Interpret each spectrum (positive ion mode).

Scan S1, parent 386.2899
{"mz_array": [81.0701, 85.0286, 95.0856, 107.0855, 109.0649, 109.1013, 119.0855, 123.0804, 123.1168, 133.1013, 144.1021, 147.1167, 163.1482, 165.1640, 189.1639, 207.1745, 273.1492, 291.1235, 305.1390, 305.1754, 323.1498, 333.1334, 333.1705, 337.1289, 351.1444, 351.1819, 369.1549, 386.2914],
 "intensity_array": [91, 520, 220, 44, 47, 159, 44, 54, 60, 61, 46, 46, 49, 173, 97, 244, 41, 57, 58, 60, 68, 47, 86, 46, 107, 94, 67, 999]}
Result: CAR 14:1;O, C21H39NO5, [M+H]+; acylcarnitine by its class-specific fragments. Elutes at 6.7 min.
Peak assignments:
386.2914 C21H40NO5+ precursor
207.1745 C14H23O+ (loss of C7H17NO4)
189.1639 C14H21+ (loss of C7H19NO5)
165.1640 C12H21+
163.1482 C12H19+
147.1167 C11H15+
144.1021 C7H14NO2+
133.1013 C10H13+
123.1168 C9H15+
123.0804 C8H11O+
119.0855 C9H11+
109.1013 C8H13+
109.0649 C7H9O+
107.0855 C8H11+
95.0856 C7H11+
85.0286 C4H5O2+
81.0701 C6H9+

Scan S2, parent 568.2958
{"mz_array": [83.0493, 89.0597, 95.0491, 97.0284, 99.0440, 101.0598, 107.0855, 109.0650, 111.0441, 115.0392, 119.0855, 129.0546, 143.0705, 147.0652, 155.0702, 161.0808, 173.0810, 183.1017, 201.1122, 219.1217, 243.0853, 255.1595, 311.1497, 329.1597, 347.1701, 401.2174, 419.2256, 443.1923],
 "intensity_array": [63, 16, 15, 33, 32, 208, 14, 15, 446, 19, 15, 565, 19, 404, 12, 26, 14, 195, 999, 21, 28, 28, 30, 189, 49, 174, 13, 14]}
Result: Ion C25H46NO13+, likely [M+NH4]+ of C25H42O13; structure open. Elutes at 6.8 min.
Peak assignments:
401.2174 C20H33O8+ (loss of C5H13NO5)
347.1701 C16H27O8+
329.1597 C16H25O7+
201.1122 C10H17O4+
183.1017 C10H15O3+
111.0441 C6H7O2+
101.0598 C5H9O2+
83.0493 C5H7O+

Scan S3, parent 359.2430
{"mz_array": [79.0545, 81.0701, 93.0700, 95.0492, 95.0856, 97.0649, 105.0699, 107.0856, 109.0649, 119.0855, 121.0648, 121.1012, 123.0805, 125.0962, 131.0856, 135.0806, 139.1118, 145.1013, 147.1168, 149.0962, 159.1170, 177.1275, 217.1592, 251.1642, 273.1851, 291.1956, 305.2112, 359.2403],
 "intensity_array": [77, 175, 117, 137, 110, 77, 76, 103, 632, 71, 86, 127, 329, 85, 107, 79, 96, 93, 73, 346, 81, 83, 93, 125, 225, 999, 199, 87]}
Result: Ion C19H35O6+, likely [M+H]+ of C19H34O6; structure open. Class: Fatty Acyls. Elutes at 6.8 min.
Peak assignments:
359.2403 C19H35O6+ precursor
305.2112 C19H29O3+ (loss of 3 H2O)
291.1956 C18H27O3+ (loss of CH8O3)
273.1851 C18H25O2+ (loss of CH10O4)
177.1275 C12H17O+ (loss of C7H18O5)
159.1170 C12H15+
149.0962 C10H13O+
147.1168 C11H15+
145.1013 C11H13+
139.1118 C9H15O+
135.0806 C9H11O+
131.0856 C10H11+
125.0962 C8H13O+
123.0805 C8H11O+
121.1012 C9H13+
121.0648 C8H9O+
119.0855 C9H11+
109.0649 C7H9O+
107.0856 C8H11+
105.0699 C8H9+
97.0649 C6H9O+
95.0856 C7H11+
95.0492 C6H7O+
93.0700 C7H9+
81.0701 C6H9+
79.0545 C6H7+

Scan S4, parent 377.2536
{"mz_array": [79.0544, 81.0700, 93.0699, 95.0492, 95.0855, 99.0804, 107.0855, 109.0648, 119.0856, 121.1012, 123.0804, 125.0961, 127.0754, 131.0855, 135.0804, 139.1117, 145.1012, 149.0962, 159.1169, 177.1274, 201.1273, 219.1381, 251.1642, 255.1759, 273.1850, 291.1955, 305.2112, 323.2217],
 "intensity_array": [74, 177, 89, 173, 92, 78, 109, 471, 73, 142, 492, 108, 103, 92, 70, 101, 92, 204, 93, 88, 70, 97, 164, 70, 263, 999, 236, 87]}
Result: Ion C19H37O7+, likely [M+H]+ of C19H36O7; structure open. Elutes at 6.8 min.
Peak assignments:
323.2217 C19H31O4+ (loss of 3 H2O)
305.2112 C19H29O3+ (loss of H8O4)
291.1955 C18H27O3+ (loss of CH10O4)
273.1850 C18H25O2+ (loss of CH12O5)
201.1273 C14H17O+ (loss of C5H20O6)
177.1274 C12H17O+
159.1169 C12H15+
149.0962 C10H13O+
145.1012 C11H13+
139.1117 C9H15O+
135.0804 C9H11O+
131.0855 C10H11+
127.0754 C7H11O2+
125.0961 C8H13O+
123.0804 C8H11O+
121.1012 C9H13+
119.0856 C9H11+
109.0648 C7H9O+
107.0855 C8H11+
99.0804 C6H11O+
95.0855 C7H11+
95.0492 C6H7O+
93.0699 C7H9+
81.0700 C6H9+
79.0544 C6H7+

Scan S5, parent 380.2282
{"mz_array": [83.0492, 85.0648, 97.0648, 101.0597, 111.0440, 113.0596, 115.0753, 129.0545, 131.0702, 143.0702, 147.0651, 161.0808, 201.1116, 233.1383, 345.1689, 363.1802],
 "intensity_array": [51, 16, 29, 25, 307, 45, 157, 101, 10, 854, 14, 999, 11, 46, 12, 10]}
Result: Ion C17H34NO8+, likely [M+NH4]+ of C17H30O8; structure open. Elutes at 6.9 min.
Peak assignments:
233.1383 C11H21O5+ (loss of C6H13NO3)
161.0808 C7H13O4+
143.0702 C7H11O3+
115.0753 C6H11O2+
113.0596 C6H9O2+
111.0440 C6H7O2+
83.0492 C5H7O+

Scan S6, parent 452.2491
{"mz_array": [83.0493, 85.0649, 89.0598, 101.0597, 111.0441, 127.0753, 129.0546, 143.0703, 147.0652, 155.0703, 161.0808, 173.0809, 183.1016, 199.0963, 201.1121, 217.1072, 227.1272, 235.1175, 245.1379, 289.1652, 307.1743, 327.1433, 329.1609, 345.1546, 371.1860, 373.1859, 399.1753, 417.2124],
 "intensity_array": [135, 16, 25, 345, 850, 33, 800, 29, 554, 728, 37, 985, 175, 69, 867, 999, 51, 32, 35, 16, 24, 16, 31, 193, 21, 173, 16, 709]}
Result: Ion C20H38NO10+, likely [M+NH4]+ of C20H34O10; structure open. Elutes at 6.9 min.
Peak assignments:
417.2124 C20H33O9+ (loss of H2O + NH3)
373.1859 C18H29O8+ (loss of C2H9NO2)
227.1272 C12H19O4+
217.1072 C10H17O5+
201.1121 C10H17O4+
199.0963 C10H15O4+
183.1016 C10H15O3+
173.0809 C8H13O4+
155.0703 C8H11O3+
111.0441 C6H7O2+
101.0597 C5H9O2+
83.0493 C5H7O+

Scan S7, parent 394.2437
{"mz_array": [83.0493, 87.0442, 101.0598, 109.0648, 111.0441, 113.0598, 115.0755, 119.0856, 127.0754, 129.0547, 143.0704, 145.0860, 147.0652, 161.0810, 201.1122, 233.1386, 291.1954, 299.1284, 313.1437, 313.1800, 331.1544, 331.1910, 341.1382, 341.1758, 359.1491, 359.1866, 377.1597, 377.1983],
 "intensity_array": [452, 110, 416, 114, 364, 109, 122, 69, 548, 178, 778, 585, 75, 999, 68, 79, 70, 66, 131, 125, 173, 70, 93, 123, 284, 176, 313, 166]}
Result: Ion C18H36NO8+, likely [M+NH4]+ of C18H32O8; structure open. Elutes at 6.9 min.
Peak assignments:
233.1386 C11H21O5+ (loss of C7H15NO3)
201.1122 C10H17O4+ (loss of C8H19NO4)
161.0810 C7H13O4+
145.0860 C7H13O3+
143.0704 C7H11O3+
127.0754 C7H11O2+
119.0856 C9H11+
115.0755 C6H11O2+
113.0598 C6H9O2+
111.0441 C6H7O2+
109.0648 C7H9O+
101.0598 C5H9O2+
87.0442 C4H7O2+
83.0493 C5H7O+

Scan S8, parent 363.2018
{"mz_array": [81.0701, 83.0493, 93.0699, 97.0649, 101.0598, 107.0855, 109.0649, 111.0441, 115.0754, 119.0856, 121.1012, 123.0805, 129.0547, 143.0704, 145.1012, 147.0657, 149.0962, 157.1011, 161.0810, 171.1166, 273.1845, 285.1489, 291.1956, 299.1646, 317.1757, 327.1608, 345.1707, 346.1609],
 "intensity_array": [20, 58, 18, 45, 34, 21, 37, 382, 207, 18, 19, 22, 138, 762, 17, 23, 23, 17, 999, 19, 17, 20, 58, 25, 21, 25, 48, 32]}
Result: The ion is C17H31O8+. This ion alone may not settle the call. Elutes at 6.9 min.
Peak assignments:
161.0810 C7H13O4+
143.0704 C7H11O3+
115.0754 C6H11O2+
111.0441 C6H7O2+
97.0649 C6H9O+
83.0493 C5H7O+

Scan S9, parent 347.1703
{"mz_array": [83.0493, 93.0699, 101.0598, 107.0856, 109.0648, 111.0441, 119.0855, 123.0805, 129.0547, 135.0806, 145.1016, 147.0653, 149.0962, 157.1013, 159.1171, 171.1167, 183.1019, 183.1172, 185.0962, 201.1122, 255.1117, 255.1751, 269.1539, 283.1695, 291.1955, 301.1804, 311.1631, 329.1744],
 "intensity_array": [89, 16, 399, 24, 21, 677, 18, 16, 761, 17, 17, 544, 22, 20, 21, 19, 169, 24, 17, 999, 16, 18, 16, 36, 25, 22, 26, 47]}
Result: Ion C16H27O8+, likely [M+H]+ of C16H26O8; structure open. Elutes at 6.9 min.
Chance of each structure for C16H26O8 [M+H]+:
6-[4-(5-carboxypentanoyloxy)butoxy]-6-oxohexanoic acid, O=C(O)CCCCC(=O)OCCCCOC(=O)CCCCC(=O)O: 0.42
6-[3-(5-carboxypentanoyloxy)butoxy]-6-oxohexanoic acid, CC(CCOC(=O)CCCCC(=O)O)OC(=O)CCCCC(=O)O: 0.15
CC(COC(=O)CCCCC(=O)O)COC(=O)CCCCC(=O)O: 0.05
none of these: 0.38
Peak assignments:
201.1122 C10H17O4+ (loss of C6H10O4)
183.1019 C10H15O3+ (loss of C6H12O5)
111.0441 C6H7O2+
101.0598 C5H9O2+
83.0493 C5H7O+

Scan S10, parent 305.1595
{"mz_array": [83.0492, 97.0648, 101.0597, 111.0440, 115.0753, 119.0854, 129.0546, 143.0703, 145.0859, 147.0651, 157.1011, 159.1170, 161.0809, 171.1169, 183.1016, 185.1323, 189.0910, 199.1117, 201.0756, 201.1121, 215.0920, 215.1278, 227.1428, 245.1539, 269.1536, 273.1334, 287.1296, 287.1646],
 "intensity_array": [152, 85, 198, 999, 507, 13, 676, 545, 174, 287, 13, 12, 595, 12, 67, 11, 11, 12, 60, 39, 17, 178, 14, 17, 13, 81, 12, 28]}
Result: Ion C14H25O7+, likely [M+H]+ of C14H24O7; structure open. Elutes at 6.9 min.
Peak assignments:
273.1334 C13H21O6+ (loss of CH4O)
215.1278 C11H19O4+ (loss of C3H6O3)
201.0756 C9H13O5+ (loss of C5H12O2)
183.1016 C10H15O3+ (loss of C4H10O4)
161.0809 C7H13O4+ (loss of C7H12O3)
145.0859 C7H13O3+ (loss of C7H12O4)
143.0703 C7H11O3+ (loss of C7H14O4)
115.0753 C6H11O2+ (loss of C8H14O5)
111.0440 C6H7O2+ (loss of C8H18O5)
101.0597 C5H9O2+
97.0648 C6H9O+
83.0492 C5H7O+

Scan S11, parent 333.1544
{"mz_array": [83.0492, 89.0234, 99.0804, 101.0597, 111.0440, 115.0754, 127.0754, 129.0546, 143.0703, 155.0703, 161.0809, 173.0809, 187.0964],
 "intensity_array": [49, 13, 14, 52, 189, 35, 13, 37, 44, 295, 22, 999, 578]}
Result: Ion C15H25O8+, likely [M+H]+ of C15H24O8; structure open. Elutes at 7.0 min.
Peak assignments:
187.0964 C9H15O4+ (loss of C6H10O4)
173.0809 C8H13O4+ (loss of C7H12O4)
155.0703 C8H11O3+ (loss of C7H14O5)
143.0703 C7H11O3+ (loss of C8H14O5)
111.0440 C6H7O2+
101.0597 C5H9O2+
83.0492 C5H7O+

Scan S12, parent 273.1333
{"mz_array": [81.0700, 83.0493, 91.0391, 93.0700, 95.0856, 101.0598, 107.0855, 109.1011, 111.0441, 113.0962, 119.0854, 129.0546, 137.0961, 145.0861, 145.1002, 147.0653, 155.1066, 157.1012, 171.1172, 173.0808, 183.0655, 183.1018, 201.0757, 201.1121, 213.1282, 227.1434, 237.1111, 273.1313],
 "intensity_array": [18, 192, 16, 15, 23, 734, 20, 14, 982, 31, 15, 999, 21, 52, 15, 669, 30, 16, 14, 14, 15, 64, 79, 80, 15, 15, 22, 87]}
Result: The ion is C13H21O6+. Elutes at 7.0 min.
Peak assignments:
273.1313 C13H21O6+ precursor
201.1121 C10H17O4+ (loss of C3H4O2)
201.0757 C9H13O5+ (loss of C4H8O)
183.1018 C10H15O3+ (loss of C3H6O3)
145.0861 C7H13O3+ (loss of C6H8O3)
111.0441 C6H7O2+ (loss of C7H14O4)
101.0598 C5H9O2+ (loss of C8H12O4)
83.0493 C5H7O+ (loss of C8H14O5)

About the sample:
Source given for the study: environmental samples
Mass spectrometer: Q Exactive
Preparation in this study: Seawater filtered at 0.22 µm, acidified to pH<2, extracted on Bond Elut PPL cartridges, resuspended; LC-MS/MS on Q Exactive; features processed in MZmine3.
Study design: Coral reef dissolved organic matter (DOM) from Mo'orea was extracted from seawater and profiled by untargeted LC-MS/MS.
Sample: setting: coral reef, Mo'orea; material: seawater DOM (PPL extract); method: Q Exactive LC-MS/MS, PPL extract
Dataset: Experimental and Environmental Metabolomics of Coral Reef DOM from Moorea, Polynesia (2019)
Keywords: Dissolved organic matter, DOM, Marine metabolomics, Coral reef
